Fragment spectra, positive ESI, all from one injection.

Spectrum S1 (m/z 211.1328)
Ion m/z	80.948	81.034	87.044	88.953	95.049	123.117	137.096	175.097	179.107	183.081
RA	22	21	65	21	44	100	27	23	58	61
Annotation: Composition C12H19O3+; not identified further. Estimated probability 1.00. RT = 2.8 min.
Fragment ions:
- 179.107 C11H15O2+ (CH4O lost)
- 137.096 C9H13O+ (C3H6O2 lost)
- 123.117 C9H15+ (C3H4O3 lost)
- 95.049 C6H7O+ (C6H12O2 lost)
- 87.044 C4H7O2+ (C8H12O lost)
- 81.034 C5H5O+ (C7H14O2 lost)

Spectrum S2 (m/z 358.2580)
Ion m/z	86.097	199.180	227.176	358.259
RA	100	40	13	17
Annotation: Unassigned. RT = 2.2 min

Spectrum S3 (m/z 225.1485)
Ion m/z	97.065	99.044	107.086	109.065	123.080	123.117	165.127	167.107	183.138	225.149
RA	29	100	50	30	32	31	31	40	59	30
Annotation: Composition C13H21O3+; not identified further. Estimated probability 1.00. RT = 2.3 min.
Fragment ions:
- 225.149 C13H21O3+ (precursor)
- 183.138 C11H19O2+ (C2H2O lost)
- 167.107 C10H15O2+ (C3H6O lost)
- 165.127 C11H17O+ (C2H4O2 lost)
- 123.117 C9H15+ (C4H6O3 lost)
- 123.080 C8H11O+ (C5H10O2 lost)
- 109.065 C7H9O+ (C6H12O2 lost)
- 107.086 C8H11+ (C5H10O3 lost)
- 99.044 C5H7O2+ (C8H14O lost)
- 97.065 C6H9O+ (C7H12O2 lost)

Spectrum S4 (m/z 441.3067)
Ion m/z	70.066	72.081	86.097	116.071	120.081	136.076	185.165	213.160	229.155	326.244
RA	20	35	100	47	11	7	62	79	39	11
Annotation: C22H41N4O5+; most likely C22H40N4O5 as [M+H]+. No structure assigned. Estimated probability 1.00. RT = 2.2 min.
Fragment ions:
- 326.244 C17H32N3O3+ (C5H9NO2 lost)
- 229.155 C11H21N2O3+
- 213.160 C11H21N2O2+
- 185.165 C10H21N2O+
- 136.076 C8H10NO+
- 120.081 C8H10N+
- 116.071 C5H10NO2+
- 86.097 C5H12N+
- 72.081 C4H10N+
- 70.066 C4H8N+

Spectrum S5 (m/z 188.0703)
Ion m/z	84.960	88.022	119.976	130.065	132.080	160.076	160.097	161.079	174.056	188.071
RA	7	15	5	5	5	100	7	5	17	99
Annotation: Composition C11H10NO2+; not identified further. Estimated probability 0.99. RT = 2.8 min.
Fragment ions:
- 188.071 C11H10NO2+ (precursor)
- 174.056 C10H8NO2+ (CH2 lost)
- 160.076 C10H10NO+ (CO lost)
- 132.080 C9H10N+ (C2O2 lost)
- 130.065 C9H8N+ (C2H2O2 lost)

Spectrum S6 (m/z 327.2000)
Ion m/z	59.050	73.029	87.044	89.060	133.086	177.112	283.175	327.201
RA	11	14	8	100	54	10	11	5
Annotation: Composition C14H31O8+; not identified further. Class: Organooxygen compounds. Estimated probability 1.00. RT = 2.4 min.
Fragment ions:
- 327.201 C14H31O8+ (precursor)
- 283.175 C12H27O7+ (C2H4O lost)
- 177.112 C8H17O4+ (C6H14O4 lost)
- 133.086 C6H13O3+ (C8H18O5 lost)
- 89.060 C4H9O2+
- 87.044 C4H7O2+
- 73.029 C3H5O2+
- 59.050 C3H7O+

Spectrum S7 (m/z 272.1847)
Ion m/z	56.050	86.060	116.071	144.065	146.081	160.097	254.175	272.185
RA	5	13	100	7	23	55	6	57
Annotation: Ion formula probably C14H26NO4+. Estimated probability 0.66. RT = 2.5 min.
Fragment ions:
- 272.185 C14H26NO4+ (precursor)
- 254.175 C14H24NO3+ (H2O lost)
- 160.097 C7H14NO3+ (C7H12O lost)
- 146.081 C6H12NO3+ (C8H14O lost)
- 144.065 C6H10NO3+ (C8H16O lost)
- 116.071 C5H10NO2+ (C9H16O2 lost)
- 86.060 C4H8NO+ (C10H18O3 lost)
- 56.050 C3H6N+

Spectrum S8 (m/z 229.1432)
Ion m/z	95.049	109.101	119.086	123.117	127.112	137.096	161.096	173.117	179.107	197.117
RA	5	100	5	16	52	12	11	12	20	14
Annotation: C12H21O4+; most likely C12H20O4 as [M+H]+. No structure assigned. Class: Keto acids and derivatives. Estimated probability 0.99. RT = 2.8 min.
Fragment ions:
- 197.117 C11H17O3+ (CH4O lost)
- 179.107 C11H15O2+ (CH6O2 lost)
- 173.117 C9H17O3+ (C3H4O lost)
- 161.096 C11H13O+ (CH8O3 lost)
- 137.096 C9H13O+ (C3H8O3 lost)
- 127.112 C8H15O+ (C4H6O3 lost)
- 123.117 C9H15+ (C3H6O4 lost)
- 119.086 C9H11+ (C3H10O4 lost)
- 109.101 C8H13+ (C4H8O4 lost)
- 95.049 C6H7O+ (C6H14O3 lost)

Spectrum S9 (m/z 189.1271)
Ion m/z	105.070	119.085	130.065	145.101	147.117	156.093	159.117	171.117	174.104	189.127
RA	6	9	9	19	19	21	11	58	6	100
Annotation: Composition C13H17O+; not identified further. Estimated probability 1.00. RT = 3.0 min.
Fragment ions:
- 189.127 C13H17O+ (precursor)
- 174.104 C12H14O+•
- 171.117 C13H15+ (H2O lost)
- 159.117 C12H15+ (CH2O lost)
- 156.093 C12H12+•
- 147.117 C11H15+ (C2H2O lost)
- 145.101 C11H13+ (C2H4O lost)
- 119.085 C9H11+ (C4H6O lost)
- 105.070 C8H9+ (C5H8O lost)

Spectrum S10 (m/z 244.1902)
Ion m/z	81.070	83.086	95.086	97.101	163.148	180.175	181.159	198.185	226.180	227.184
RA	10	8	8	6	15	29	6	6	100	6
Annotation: C13H26NO3+; most likely C13H25NO3 as [M+H]+. No structure assigned. Class: Fatty Acyls. Estimated probability 0.99. RT = 3.0 min.
Fragment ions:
- 226.180 C13H24NO2+ (H2O lost)
- 198.185 C12H24NO+ (CH2O2 lost)
- 181.159 C12H21O+ (CH5NO2 lost)
- 180.175 C12H22N+ (CH2O2 + H2O lost)
- 163.148 C12H19+ (CH7NO3 lost)
- 97.101 C7H13+ (C6H13NO3 lost)
- 95.086 C7H11+ (C6H15NO3 lost)
- 83.086 C6H11+ (C7H15NO3 lost)
- 81.070 C6H9+ (C7H17NO3 lost)
Candidates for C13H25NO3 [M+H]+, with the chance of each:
- 13-amino-13-oxotridecanoic acid, NC(=O)CCCCCCCCCCCC(=O)O (in silico) 0.21
- something else 0.79

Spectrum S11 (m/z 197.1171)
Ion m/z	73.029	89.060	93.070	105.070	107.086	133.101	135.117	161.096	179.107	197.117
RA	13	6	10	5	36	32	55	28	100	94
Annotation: Neutral formula C11H16O3 ([M+H]+); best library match Loliolide, SMILES CC1(C)CC(O)CC2(C)OC(=O)C=C12. Belongs to Benzofurans. RT = 2.2 min.
Fragment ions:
- 197.117 C11H17O3+ (precursor)
- 179.107 C11H15O2+ (H2O lost)
- 161.096 C11H13O+ (2 H2O lost)
- 135.117 C10H15+ (CH2O3 lost)
- 133.101 C10H13+ (CH2O2 + H2O lost)
- 107.086 C8H11+ (C3H6O3 lost)
- 105.070 C8H9+ (C3H8O3 lost)
- 93.070 C7H9+ (C4H8O3 lost)

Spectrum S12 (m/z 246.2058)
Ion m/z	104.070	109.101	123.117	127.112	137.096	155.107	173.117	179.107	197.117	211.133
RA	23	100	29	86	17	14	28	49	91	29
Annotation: Composition C13H28NO3+; not identified further. Estimated probability 0.96. RT = 2.8 min.
Fragment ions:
- 173.117 C9H17O3+ (C4H11N lost)
- 127.112 C8H15O+ (C5H13NO2 lost)
- 123.117 C9H15+ (C4H13NO3 lost)
- 109.101 C8H13+ (C5H15NO3 lost)

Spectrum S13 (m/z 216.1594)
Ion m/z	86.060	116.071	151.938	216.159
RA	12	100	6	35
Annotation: Ion formula probably C11H22NO3+. Estimated probability 0.67. RT = 2.5 min.
Fragment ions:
- 216.159 C11H22NO3+ (precursor)
- 116.071 C5H10NO2+ (C6H12O lost)
- 86.060 C4H8NO+ (C7H14O2 lost)

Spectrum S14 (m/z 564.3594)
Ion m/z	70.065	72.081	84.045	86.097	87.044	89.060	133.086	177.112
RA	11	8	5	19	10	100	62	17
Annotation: Composition C24H54NO13+; not identified further. Class: Organooxygen compounds. Estimated probability 1.00. RT = 2.1 min.
Fragment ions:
- 177.112 C8H17O4+
- 133.086 C6H13O3+
- 89.060 C4H9O2+
- 87.044 C4H7O2+

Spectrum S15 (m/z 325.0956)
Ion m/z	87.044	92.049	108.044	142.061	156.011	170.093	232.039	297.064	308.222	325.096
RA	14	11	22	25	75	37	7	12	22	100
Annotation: C13H17N4O4S+; most likely C13H16N4O4S as [M+H]+. No structure assigned. Class: Benzene and substituted derivatives. Estimated probability 0.96. RT = 2.9 min.
Fragment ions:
- 325.096 C13H17N4O4S+ (precursor)
- 297.064 C11H13N4O4S+ (C2H4 lost)
- 232.039 C7H10N3O4S+ (C6H7N lost)
- 170.093 C7H12N3O2+ (C6H5NO2S lost)
- 156.011 C6H6NO2S+ (C7H11N3O2 lost)
- 142.061 C5H8N3O2+ (C8H9NO2S lost)
- 108.044 C6H6NO+
- 92.049 C6H6N+
- 87.044 C4H7O2+
Candidates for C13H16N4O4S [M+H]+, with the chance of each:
- CCOc1nc(NS(=O)(=O)c2ccc(N)cc2)cc(OC)n1 (in silico) 0.09
- CCOc1cc(NS(=O)(=O)c2ccc(N)cc2)nc(OC)n1 (in silico) 0.05
- CCOc1cc(OC)nc(NS(=O)(=O)c2ccc(N)cc2)n1 (in silico) 0.03
- something else 0.83

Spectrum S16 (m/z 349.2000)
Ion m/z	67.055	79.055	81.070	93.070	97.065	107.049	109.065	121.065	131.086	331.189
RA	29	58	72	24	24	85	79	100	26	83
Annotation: Unknown. RT = 2.7 min

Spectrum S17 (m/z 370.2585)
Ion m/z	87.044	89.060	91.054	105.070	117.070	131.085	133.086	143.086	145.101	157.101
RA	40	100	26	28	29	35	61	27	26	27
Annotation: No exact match. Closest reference: 7-hydroxy-1,4a-dimethyl-9-oxo-7-propan-2-yl-2,3,4,4b,5,6,10,10a-octahydrophenanthrene-1-carboxylic acid, CC(C)C1(O)C=C2C(=O)CC3C(C)(C(=O)O)CCCC3(C)C2CC1 ([M+NH4]+ 352.2482), shifted by +18.0106 (+H2O). That gives C20H36NO5+. The formula is firmer than the structure. RT = 3.1 min.
Fragment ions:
- 157.101 C12H13+
- 145.101 C11H13+
- 143.086 C11H11+
- 131.085 C10H11+
- 117.070 C9H9+
- 105.070 C8H9+
- 91.054 C7H7+
- 87.044 C4H7O2+

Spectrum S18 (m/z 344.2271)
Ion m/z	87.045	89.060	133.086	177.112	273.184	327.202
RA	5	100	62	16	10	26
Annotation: heptaethylene glycol, OCCOCCOCCOCCOCCOCCOCCO; C14H30O8, [M+NH4]+. No standard was run. Class: Organooxygen compounds. Estimated probability 0.94. RT = 2.6 min.
Fragment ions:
- 327.202 C14H31O8+ (NH3 lost)
- 177.112 C8H17O4+ (piece *CCOCCOCCOCCO)
- 133.086 C6H13O3+ (piece *CCOCCOCCO)
- 89.060 C4H9O2+ (piece *CCOCCO)
- 87.045 C4H7O2+
Candidates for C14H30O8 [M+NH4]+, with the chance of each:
- heptaethylene glycol, OCCOCCOCCOCCOCCOCCOCCO 0.94
- something else 0.06

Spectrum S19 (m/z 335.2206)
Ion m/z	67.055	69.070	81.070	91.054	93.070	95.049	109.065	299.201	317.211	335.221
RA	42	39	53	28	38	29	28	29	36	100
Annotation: Composition C20H31O4+; not identified further. Estimated probability 1.00. RT = 2.9 min.
Fragment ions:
- 335.221 C20H31O4+ (precursor)
- 317.211 C20H29O3+ (H2O lost)
- 299.201 C20H27O2+ (2 H2O lost)
- 109.065 C7H9O+
- 95.049 C6H7O+
- 93.070 C7H9+
- 91.054 C7H7+
- 81.070 C6H9+
- 69.070 C5H9+
- 67.055 C5H7+

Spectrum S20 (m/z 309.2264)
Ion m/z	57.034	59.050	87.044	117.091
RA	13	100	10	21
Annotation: C15H33O6+; most likely C15H32O6 as [M+H]+. No structure assigned. Class: Organooxygen compounds. Estimated probability 0.96. RT = 2.5 min.
Fragment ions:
- 117.091 C6H13O2+ (C9H20O4 lost)
- 87.044 C4H7O2+
- 59.050 C3H7O+
- 57.034 C3H5O+
Candidates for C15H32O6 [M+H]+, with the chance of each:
- PPG (5), CC(O)COC(C)COC(C)COC(C)COC(C)CO 0.28
- CC(O)COCC(C)OC(C)COCC(C)OC(C)CO 0.08
- CC(O)COC(C)COCC(C)OCC(C)OCC(C)O 0.04
- OCCCOCCCOCCCOCCCOCCCO 0.03
- something else 0.57

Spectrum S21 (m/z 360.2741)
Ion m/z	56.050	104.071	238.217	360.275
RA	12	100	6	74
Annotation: Ion formula probably C19H38NO5+. Estimated probability 0.58. RT = 3.1 min.
Fragment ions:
- 360.275 C19H38NO5+ (precursor)
- 238.217 C15H28NO+ (C4H10O4 lost)
- 104.071 C4H10NO2+
- 56.050 C3H6N+

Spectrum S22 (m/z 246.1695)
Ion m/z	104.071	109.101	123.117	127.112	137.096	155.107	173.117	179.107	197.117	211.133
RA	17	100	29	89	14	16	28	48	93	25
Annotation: Composition C12H24NO4+; not identified further. Class: Keto acids and derivatives. Estimated probability 1.00. RT = 2.8 min.
Fragment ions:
- 211.133 C12H19O3+ (H2O + NH3 lost)
- 197.117 C11H17O3+ (CH7NO lost)
- 179.107 C11H15O2+ (CH9NO2 lost)
- 173.117 C9H17O3+ (C3H7NO lost)
- 155.107 C9H15O2+ (C3H9NO2 lost)
- 137.096 C9H13O+ (C3H11NO3 lost)
- 127.112 C8H15O+ (C4H9NO3 lost)
- 123.117 C9H15+ (C3H9NO4 lost)
- 109.101 C8H13+ (C4H11NO4 lost)

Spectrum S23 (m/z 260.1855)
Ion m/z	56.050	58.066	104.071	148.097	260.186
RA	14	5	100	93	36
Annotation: Composition C13H26NO4+; not identified further. Estimated probability 1.00. RT = 2.1 min.
Fragment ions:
- 260.186 C13H26NO4+ (precursor)
- 148.097 C6H14NO3+ (C7H12O lost)
- 104.071 C4H10NO2+ (C9H16O2 lost)
- 58.066 C3H8N+
- 56.050 C3H6N+

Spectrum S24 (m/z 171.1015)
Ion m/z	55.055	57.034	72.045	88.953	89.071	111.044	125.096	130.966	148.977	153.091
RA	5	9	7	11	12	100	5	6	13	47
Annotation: C9H15O3+; most likely C9H14O3 as [M+H]+. No structure assigned. Estimated probability 0.94. RT = 2.5 min.
Fragment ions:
- 153.091 C9H13O2+ (H2O lost)
- 125.096 C8H13O+ (CH2O2 lost)
- 111.044 C6H7O2+ (C3H8O lost)
- 57.034 C3H5O+ (C6H10O2 lost)
- 55.055 C4H7+ (C5H8O3 lost)

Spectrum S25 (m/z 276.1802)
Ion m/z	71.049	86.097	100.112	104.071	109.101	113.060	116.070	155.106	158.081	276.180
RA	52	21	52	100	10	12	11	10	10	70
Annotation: Ion formula probably C13H26NO5+. Estimated probability 0.81. RT = 2.2 min.
Fragment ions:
- 276.180 C13H26NO5+ (precursor)
- 158.081 C7H12NO3+ (C6H14O2 lost)
- 155.106 C9H15O2+ (C4H11NO3 lost)
- 116.070 C5H10NO2+ (C8H16O3 lost)
- 113.060 C6H9O2+ (C7H17NO3 lost)
- 109.101 C8H13+ (C5H13NO5 lost)
- 104.071 C4H10NO2+ (C9H16O3 lost)
- 100.112 C6H14N+ (C7H12O5 lost)
- 86.097 C5H12N+ (C8H14O5 lost)
- 71.049 C4H7O+

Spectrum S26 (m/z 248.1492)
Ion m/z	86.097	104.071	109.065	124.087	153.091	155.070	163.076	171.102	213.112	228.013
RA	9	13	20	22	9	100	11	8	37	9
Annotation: C11H22NO5+; most likely C11H18O5 as [M+NH4]+. No structure assigned. Estimated probability 0.95. RT = 2.1 min.
Fragment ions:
- 213.112 C11H17O4+ (H2O + NH3 lost)
- 171.102 C9H15O3+ (C2H7NO2 lost)
- 163.076 C10H11O2+ (CH11NO3 lost)
- 155.070 C8H11O3+ (C3H11NO2 lost)
- 153.091 C9H13O2+ (C2H9NO3 lost)
- 109.065 C7H9O+ (C4H13NO4 lost)

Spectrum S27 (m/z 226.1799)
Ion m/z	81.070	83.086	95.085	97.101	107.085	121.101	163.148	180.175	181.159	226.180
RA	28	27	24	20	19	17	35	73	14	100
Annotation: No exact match. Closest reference: FA 13:1;O2 ([M+H-H2O]+ 227.1642), shifted by -0.9840 (+HN -O). That gives C13H24NO2+. Most simply O replaced by NH (such as acid to amide), position undetermined. The scaffold is a hypothesis. RT = 3.0 min.
Fragment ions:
- 226.180 C13H24NO2+ (precursor)
- 181.159 C12H21O+ (CH3NO lost)
- 180.175 C12H22N+ (CH2O2 lost)
- 163.148 C12H19+ (CH5NO2 lost)
- 121.101 C9H13+ (C4H11NO2 lost)
- 107.085 C8H11+ (C5H13NO2 lost)
- 97.101 C7H13+ (C6H11NO2 lost)
- 95.085 C7H11+ (C6H13NO2 lost)
- 83.086 C6H11+ (C7H13NO2 lost)
- 81.070 C6H9+ (C7H15NO2 lost)

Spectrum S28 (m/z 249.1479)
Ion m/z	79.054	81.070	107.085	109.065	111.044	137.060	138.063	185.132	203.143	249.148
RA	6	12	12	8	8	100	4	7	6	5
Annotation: Composition C15H21O3+; not identified further. Estimated probability 1.00. RT = 3.0 min.
Fragment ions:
- 249.148 C15H21O3+ (precursor)
- 203.143 C14H19O+ (CH2O2 lost)
- 185.132 C14H17+ (CH2O2 + H2O lost)
- 137.060 C8H9O2+ (C7H12O lost)
- 111.044 C6H7O2+ (C9H14O lost)
- 109.065 C7H9O+ (C8H12O2 lost)
- 107.085 C8H11+ (C7H10O3 lost)
- 81.070 C6H9+ (C9H12O3 lost)
- 79.054 C6H7+ (C9H14O3 lost)

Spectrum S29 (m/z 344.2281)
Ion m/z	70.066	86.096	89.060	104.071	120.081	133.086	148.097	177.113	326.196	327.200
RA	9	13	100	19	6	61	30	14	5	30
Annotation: Composition C14H34NO8+; not identified further. Class: Organooxygen compounds. Estimated probability 1.00. RT = 2.2 min.
Fragment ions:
- 327.200 C14H31O8+ (NH3 lost)
- 177.113 C8H17O4+ (C6H17NO4 lost)
- 133.086 C6H13O3+
- 89.060 C4H9O2+

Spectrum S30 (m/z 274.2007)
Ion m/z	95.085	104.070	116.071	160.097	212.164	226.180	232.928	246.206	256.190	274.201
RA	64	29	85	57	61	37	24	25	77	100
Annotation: Ion formula probably C14H28NO4+. Estimated probability 0.55. RT = 2.8 min.
Fragment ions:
- 274.201 C14H28NO4+ (precursor)
- 256.190 C14H26NO3+ (H2O lost)
- 246.206 C13H28NO3+ (CO lost)
- 226.180 C13H24NO2+ (CH4O2 lost)
- 212.164 C12H22NO2+ (C2H6O2 lost)
- 160.097 C7H14NO3+ (C7H14O lost)
- 116.071 C5H10NO2+ (C9H18O2 lost)
- 104.070 C4H10NO2+ (C10H18O2 lost)
- 95.085 C7H11+ (C7H17NO4 lost)

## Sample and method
Source given for the study: environmental samples
Mass spectrometer: Q Exactive
Preparation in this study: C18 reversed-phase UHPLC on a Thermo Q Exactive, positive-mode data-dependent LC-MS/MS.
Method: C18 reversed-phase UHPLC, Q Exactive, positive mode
Project: EMP 500 Metabolomics
